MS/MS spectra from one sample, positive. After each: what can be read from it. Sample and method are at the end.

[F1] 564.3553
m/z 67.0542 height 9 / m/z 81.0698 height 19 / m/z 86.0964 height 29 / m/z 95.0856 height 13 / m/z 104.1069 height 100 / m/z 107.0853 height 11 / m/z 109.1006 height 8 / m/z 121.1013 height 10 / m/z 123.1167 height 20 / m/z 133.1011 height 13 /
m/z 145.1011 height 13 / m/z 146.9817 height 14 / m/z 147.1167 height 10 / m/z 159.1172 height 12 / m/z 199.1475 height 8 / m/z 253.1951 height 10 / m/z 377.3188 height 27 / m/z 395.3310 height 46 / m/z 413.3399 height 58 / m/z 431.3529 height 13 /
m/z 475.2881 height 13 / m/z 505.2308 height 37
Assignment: The ion is C28H54NO8S+. Estimated probability 0.97. RT 421 s.
Annotated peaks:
475.2881: C28H43O4S+ loss of H11NO4
253.1951: C19H25+
199.1475: C15H19+
159.1172: C12H15+
147.1167: C11H15+
145.1011: C11H13+
133.1011: C10H13+
123.1167: C9H15+
121.1013: C9H13+
109.1006: C8H13+
107.0853: C8H11+
95.0856: C7H11+
81.0698: C6H9+
67.0542: C5H7+

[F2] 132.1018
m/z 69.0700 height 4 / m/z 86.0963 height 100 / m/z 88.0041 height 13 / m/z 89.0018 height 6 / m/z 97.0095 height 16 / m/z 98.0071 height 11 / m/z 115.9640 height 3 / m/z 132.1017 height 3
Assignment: Ion C6H14NO2+, likely [M+H]+ of C6H13NO2; structure open. Likely class: Carboxylic acids and derivatives. Estimated probability 1.00. RT 424 s.
Annotated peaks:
132.1017: C6H14NO2+ precursor
86.0963: C5H12N+ loss of CH2O2
Structure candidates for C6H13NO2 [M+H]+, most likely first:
Leucine, CC(C)CC(N)C(=O)O 0.13
Isoleucine, CCC(C)C(N)C(=O)O 0.06
Norleucine, CCCCC(N)C(=O)O 0.04
none of these 0.77

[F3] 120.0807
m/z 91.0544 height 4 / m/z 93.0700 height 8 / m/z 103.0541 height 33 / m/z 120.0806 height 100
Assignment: The ion is C8H10N+. Estimated probability 1.00. RT 423 s.
Annotated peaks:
103.0541: C8H7+ loss of NH3
93.0700: C7H9+ loss of HCN
91.0544: C7H7+ loss of CH3N

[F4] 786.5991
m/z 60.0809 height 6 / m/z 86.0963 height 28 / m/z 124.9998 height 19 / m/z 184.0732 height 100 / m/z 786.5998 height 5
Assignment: Lipid: PC 36:2 (C44H84NO8P, [M+H]+). RT 419 s.
Annotated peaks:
786.5998: C44H85NO8P+ precursor
184.0732: C5H15NO4P+
124.9998: C2H6O4P+
86.0963: C5H12N+
60.0809: C3H10N+

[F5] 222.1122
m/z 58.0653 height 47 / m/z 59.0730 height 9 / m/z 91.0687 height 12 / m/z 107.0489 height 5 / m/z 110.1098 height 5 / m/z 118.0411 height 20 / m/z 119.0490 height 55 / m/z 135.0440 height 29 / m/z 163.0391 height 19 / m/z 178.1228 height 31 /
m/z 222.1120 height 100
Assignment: The ion is C12H16NO3+. Estimated probability 1.00. RT 424 s.
Annotated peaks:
222.1120: C12H16NO3+ precursor
178.1228: C11H16NO+ loss of CO2
163.0391: C9H7O3+ loss of C3H9N
135.0440: C8H7O2+ loss of C4H9NO
119.0490: C8H7O+
118.0411: C8H6O+•
107.0489: C7H7O+
58.0653: C3H8N+

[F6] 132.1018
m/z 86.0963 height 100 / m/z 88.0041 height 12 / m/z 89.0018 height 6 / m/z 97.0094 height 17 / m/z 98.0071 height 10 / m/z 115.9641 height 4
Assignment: Ion C6H14NO2+, likely [M+H]+ of C6H13NO2; structure open. Likely class: Carboxylic acids and derivatives. Estimated probability 1.00. RT 420 s.
Annotated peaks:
86.0963: C5H12N+ loss of CH2O2
Structure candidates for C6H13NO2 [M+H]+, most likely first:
Leucine, CC(C)CC(N)C(=O)O 0.13
Isoleucine, CCC(C)C(N)C(=O)O 0.06
Norleucine, CCCCC(N)C(=O)O 0.04
none of these 0.77

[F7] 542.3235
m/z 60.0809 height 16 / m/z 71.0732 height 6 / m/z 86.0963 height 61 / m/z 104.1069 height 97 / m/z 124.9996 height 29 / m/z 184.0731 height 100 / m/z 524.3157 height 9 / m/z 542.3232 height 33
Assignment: lysophosphatidylcholine; LPC 20:5; C28H48NO7P; [M+H]+. RT 422 s.
Annotated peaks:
542.3232: C28H49NO7P+ precursor
184.0731: C5H15NO4P+
124.9996: C2H6O4P+
104.1069: C5H14NO+
86.0963: C5H12N+
60.0809: C3H10N+

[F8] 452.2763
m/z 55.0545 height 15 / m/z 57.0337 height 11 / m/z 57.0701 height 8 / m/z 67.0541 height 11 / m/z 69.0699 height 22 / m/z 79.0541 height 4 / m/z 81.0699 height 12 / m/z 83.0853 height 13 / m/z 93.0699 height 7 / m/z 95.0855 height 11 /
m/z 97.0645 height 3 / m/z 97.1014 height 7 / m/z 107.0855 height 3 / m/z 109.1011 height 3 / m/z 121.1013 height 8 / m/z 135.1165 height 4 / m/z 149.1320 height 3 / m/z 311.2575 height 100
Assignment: Lipid: LPE 16:1 (C21H42NO7P, [M+H]+). RT 419 s.
Annotated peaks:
311.2575: C19H35O3+
121.1013: C9H13+
97.1014: C7H13+
95.0855: C7H11+
93.0699: C7H9+
83.0853: C6H11+
81.0699: C6H9+
79.0541: C6H7+
69.0699: C5H9+
67.0541: C5H7+
57.0701: C4H9+
57.0337: C3H5O+
55.0545: C4H7+

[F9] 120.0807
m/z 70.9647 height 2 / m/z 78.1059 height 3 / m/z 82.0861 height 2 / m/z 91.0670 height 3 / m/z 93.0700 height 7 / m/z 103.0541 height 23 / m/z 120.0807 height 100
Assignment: The ion is C8H10N+. Estimated probability 1.00. RT 419 s.
Annotated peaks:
103.0541: C8H7+ loss of NH3
93.0700: C7H9+ loss of HCN

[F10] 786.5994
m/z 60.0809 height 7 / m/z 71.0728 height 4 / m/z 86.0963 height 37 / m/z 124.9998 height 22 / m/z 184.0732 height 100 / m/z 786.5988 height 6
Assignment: phosphatidylcholine; PC 36:2; C44H84NO8P; [M+H]+. RT 423 s.
Annotated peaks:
786.5988: C44H85NO8P+ precursor
184.0732: C5H15NO4P+
124.9998: C2H6O4P+
86.0963: C5H12N+
60.0809: C3H10N+

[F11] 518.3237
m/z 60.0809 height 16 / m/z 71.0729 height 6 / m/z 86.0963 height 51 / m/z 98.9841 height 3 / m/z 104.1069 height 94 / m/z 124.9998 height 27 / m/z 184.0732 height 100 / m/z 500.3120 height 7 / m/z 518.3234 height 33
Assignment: Lipid: LPC 18:3 (C26H48NO7P, [M+H]+). RT 422 s.
Annotated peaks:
518.3234: C26H49NO7P+ precursor
500.3120: C26H47NO6P+ loss of H2O
184.0732: C5H15NO4P+
124.9998: C2H6O4P+
104.1069: C5H14NO+
86.0963: C5H12N+
60.0809: C3H10N+

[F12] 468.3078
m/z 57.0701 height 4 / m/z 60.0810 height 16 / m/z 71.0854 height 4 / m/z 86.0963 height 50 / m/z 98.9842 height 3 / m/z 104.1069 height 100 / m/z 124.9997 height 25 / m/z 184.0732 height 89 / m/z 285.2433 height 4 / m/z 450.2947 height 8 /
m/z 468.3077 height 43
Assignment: lysophosphatidylcholine; LPC 14:0; C22H46NO7P; [M+H]+. RT 419 s.
Annotated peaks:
468.3077: C22H47NO7P+ precursor
184.0732: C5H15NO4P+
124.9997: C2H6O4P+
104.1069: C5H14NO+
86.0963: C5H12N+
71.0854: C5H11+
60.0810: C3H10N+

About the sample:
Species: Mus musculus
Instrument: Q Exactive
Study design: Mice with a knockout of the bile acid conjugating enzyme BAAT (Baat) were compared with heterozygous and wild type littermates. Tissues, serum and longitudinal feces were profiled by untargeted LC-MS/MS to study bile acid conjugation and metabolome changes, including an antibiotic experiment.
Extract: 70% methanol
Material: liver
Project: BAAT knockout mouse metabolome
